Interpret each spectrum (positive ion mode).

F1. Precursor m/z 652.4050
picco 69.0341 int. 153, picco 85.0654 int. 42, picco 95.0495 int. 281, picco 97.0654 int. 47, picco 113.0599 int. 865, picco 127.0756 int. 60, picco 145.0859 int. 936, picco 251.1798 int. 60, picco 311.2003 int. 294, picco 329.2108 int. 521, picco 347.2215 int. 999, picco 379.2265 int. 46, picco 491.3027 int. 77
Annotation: C35H58NO10+; most likely C35H54O10 as [M+NH4]+. No structure assigned. Confidence 0.99. Elutes at 6.5 min.
Structure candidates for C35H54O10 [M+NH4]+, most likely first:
- COC1CC(OC2C(C)OC(OC3CCC4(C)C(=CCC5C4CCC46C(=O)OC(C)C4CCC56O)C3)CC2OC)OC(C)C1O, p=40%
- CCC(C)C(=O)OC1C2C3(C)CCC(OC4CC(O)C(OC)C(C)O4)CC3CCC23OC32CCC(C(C)=O)C2(C)C1OC(C)=O, p=6%
- other, p=54%
Fragment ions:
- 69.0341: C4H5O+
- 85.0654: C5H9O+
- 95.0495: C6H7O+
- 97.0654: C6H9O+
- 113.0599: C6H9O2+
- 127.0756: C7H11O2+
- 145.0859: C7H13O3+
- 251.1798: C19H23+
- 311.2003: C21H27O2+
- 329.2108: C21H29O3+
- 347.2215: C21H31O4+
- 491.3027: C28H43O7+

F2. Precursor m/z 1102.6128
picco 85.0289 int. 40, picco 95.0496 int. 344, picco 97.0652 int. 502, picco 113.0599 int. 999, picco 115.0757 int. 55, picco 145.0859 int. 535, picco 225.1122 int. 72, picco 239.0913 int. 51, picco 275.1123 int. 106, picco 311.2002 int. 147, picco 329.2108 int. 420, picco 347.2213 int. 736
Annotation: C55H92NO21+; most likely C55H88O21 as [M+NH4]+. No structure assigned. Confidence 0.97. Elutes at 6.6 min.
Structure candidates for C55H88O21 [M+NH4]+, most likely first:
- COC1CC(OC2CCC3(C)C(=CCC45OC(C)C6CCC(=O)C6(C)C(CC43)O5)C2)OC(C)C1OC1CC(OC)C(OC2CC(OC)C(OC3CC(OC)C(OC4OC(CO)C(O)C(O)C4O)C(C)O3)C(C)O2)C(C)O1, p=13%
- other, p=87%
Fragment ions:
- 85.0289: C4H5O2+
- 95.0496: C6H7O+
- 97.0652: C6H9O+
- 113.0599: C6H9O2+
- 115.0757: C6H11O2+
- 145.0859: C7H13O3+
- 225.1122: C12H17O4+
- 239.0913: C12H15O5+
- 275.1123: C12H19O7+
- 311.2002: C21H27O2+
- 329.2108: C21H29O3+
- 347.2213: C21H31O4+

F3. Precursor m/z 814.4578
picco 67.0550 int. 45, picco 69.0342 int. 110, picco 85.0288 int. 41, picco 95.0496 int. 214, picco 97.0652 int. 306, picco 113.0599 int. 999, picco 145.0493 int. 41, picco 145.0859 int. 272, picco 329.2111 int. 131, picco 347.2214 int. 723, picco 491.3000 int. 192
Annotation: C41H68NO15+; most likely C41H64O15 as [M+NH4]+. No structure assigned. Likely class: Steroids and steroid derivatives. Confidence 1.00. Elutes at 6.6 min.
Fragment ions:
- 67.0550: C5H7+
- 69.0342: C4H5O+
- 85.0288: C4H5O2+
- 95.0496: C6H7O+
- 97.0652: C6H9O+
- 113.0599: C6H9O2+
- 145.0493: C6H9O4+
- 145.0859: C7H13O3+
- 329.2111: C21H29O3+
- 347.2214: C21H31O4+
- 491.3000: C28H43O7+

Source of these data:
Organism or sample type: Pachypodium horombense
MS platform: Orbitrap Fusion
Study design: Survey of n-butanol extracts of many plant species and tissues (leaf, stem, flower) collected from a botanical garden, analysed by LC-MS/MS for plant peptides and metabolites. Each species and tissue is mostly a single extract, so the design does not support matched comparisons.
Material: leaf
Setting: botanical garden, adult live plants
Dataset: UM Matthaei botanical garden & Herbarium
